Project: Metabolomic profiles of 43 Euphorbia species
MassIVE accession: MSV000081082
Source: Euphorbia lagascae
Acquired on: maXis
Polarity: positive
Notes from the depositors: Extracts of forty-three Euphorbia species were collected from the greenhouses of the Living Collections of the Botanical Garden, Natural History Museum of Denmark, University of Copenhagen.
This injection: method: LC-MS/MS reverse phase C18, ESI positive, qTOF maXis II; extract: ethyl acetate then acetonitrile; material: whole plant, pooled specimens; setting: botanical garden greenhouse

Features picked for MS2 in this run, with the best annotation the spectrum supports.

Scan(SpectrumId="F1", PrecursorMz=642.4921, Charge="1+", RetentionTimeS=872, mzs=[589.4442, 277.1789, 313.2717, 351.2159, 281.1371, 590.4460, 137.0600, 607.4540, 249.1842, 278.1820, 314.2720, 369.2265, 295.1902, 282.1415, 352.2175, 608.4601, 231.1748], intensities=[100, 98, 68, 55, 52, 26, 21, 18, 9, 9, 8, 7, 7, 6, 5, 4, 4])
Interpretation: Composition C36H68NO8+; not identified further.
Assigned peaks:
- 249.1842 C16H25O2+
- 277.1789 C17H25O3+
- 281.1371 C15H21O5+
- 313.2717 C19H37O3+
- 351.2159 C23H29NO2+•
- 589.4442 C36H61O6+ (loss of 2 H2O + NH3)
- 607.4540 C36H63O7+ (loss of H2O + NH3)

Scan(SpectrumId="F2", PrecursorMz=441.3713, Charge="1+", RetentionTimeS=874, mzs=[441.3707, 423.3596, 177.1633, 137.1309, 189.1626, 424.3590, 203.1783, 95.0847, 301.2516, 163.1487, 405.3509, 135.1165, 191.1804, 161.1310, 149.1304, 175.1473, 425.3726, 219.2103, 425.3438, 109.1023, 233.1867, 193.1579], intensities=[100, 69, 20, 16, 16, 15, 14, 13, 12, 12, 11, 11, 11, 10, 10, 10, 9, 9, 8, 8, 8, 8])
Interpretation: Composition C30H49O2+; not identified further. Likely class: Prenol lipids.
Assigned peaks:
- 95.0847 C7H11+
- 137.1309 C10H17+
- 175.1473 C13H19+
- 177.1633 C13H21+
- 189.1626 C14H21+
- 193.1579 C13H21O+
- 203.1783 C15H23+
- 219.2103 C16H27+
- 301.2516 C21H33O+
- 423.3596 C30H47O+ (loss of H2O)
- 441.3707 C30H49O2+ precursor

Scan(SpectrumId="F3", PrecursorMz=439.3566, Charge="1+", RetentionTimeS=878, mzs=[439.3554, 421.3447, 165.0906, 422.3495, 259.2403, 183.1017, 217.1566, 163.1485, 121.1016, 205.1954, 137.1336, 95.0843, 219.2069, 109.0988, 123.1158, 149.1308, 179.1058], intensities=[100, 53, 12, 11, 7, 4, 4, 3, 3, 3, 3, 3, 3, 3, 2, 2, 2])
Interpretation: Composition C30H47O2+; not identified further.
Assigned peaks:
- 95.0843 C7H11+
- 123.1158 C9H15+
- 165.0906 C10H13O2+
- 179.1058 C11H15O2+
- 217.1566 C15H21O+
- 259.2403 C19H31+
- 421.3447 C30H45O+ (loss of H2O)
- 439.3554 C30H47O2+ precursor
